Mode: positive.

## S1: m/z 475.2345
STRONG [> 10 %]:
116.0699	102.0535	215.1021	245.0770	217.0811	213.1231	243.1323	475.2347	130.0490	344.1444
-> Ion C20H35N4O9+, likely [M+H]+ of C20H34N4O9; structure open. Retention time: 3.6 min.

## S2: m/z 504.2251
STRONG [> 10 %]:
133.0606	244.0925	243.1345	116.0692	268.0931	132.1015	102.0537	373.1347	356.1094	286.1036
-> Ion C20H34N5O10+, likely [M+H]+ of C20H33N5O10; structure open. Retention time: 2.4 min.

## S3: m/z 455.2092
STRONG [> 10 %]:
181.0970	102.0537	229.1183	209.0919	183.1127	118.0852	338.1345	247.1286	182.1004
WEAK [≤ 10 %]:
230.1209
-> Fragments: 181.0970 C9H13N2O2+, 102.0537 C4H8NO2+. The ion is C20H31N4O8+. Retention time: 4.0 min.

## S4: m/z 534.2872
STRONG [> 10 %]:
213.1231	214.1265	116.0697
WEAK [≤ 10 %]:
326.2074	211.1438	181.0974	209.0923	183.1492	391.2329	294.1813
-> Ion C26H40N5O7+, likely [M+H]+ of C26H39N5O7; structure open. Retention time: 4.6 min.

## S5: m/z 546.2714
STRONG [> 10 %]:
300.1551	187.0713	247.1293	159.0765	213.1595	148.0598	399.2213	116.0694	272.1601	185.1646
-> Assigned ions: 213.1595 C11H21N2O2+, 187.0713 C7H11N2O4+, 159.0765 C6H11N2O3+, 116.0694 C5H10NO2+. Ion C23H40N5O10+, likely [M+H]+ of C23H39N5O10; structure open. Retention time: 3.4 min.

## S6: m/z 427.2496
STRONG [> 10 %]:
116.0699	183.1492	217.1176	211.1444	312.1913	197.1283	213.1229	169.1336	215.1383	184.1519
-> Fragments: 183.1492 C10H19N2O+, 116.0699 C5H10NO2+. Ion C20H35N4O6+, likely [M+H]+ of C20H34N4O6; structure open. Retention time: 3.6 min.

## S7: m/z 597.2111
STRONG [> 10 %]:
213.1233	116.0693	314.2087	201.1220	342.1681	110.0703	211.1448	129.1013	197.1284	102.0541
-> Formula only (level 4): C32H31F3N2O6, [M+H]+. Retention time: 4.4 min.

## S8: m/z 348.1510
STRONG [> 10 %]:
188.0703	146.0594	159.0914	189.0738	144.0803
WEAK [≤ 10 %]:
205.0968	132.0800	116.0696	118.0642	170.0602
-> Ion C17H22N3O5+, likely [M+H]+ of C17H21N3O5; structure open. Likely class: Carboxylic acids and derivatives. Retention time: 4.6 min.

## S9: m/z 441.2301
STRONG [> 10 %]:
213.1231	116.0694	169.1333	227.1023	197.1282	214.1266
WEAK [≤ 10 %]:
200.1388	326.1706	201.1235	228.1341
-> Ion C20H33N4O7+, likely [M+H]+ of C20H32N4O7; structure open. Retention time: 3.6 min.

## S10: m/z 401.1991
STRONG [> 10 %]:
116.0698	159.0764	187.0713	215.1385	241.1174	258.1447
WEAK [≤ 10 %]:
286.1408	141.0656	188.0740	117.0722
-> Main product ions: 159.0764 C6H11N2O3+, 116.0698 C5H10NO2+. Ion C17H29N4O7+, likely [M+H]+ of C17H28N4O7; structure open. Retention time: 1.9 min.

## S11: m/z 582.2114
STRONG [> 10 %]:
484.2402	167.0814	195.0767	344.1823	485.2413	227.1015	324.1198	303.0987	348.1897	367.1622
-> Ion C21H37N5O12P+, likely [M+H]+ of C21H36N5O12P; structure open. Retention time: 2.1 min.

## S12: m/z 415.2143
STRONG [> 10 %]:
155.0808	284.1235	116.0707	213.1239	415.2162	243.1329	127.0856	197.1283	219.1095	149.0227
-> Assigned ions: 155.0808 C7H11N2O2+, 116.0707 C5H10NO2+. Ion C18H31N4O7+, likely [M+H]+ of C18H30N4O7; structure open. Likely class: Polypeptides. Retention time: 2.5 min.
Chance of each structure for C18H30N4O7 [M+H]+: CC(C)CC(NC(=O)C(CCC(=O)O)NC(=O)CNC(=O)C1CCCN1)C(=O)O (in silico): 0.06; CCC(C)C(NC(=O)C(CCC(=O)O)NC(=O)CNC(=O)C1CCCN1)C(=O)O (in silico): 0.05; none of these: 0.89

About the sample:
Organism: Photorhabdus or Xenorhabdus
MS platform: impact
Preparation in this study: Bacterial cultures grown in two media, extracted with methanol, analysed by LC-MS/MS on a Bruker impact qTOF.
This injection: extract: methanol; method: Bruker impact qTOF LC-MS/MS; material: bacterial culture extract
Dataset: PhotoXeno Thai screen
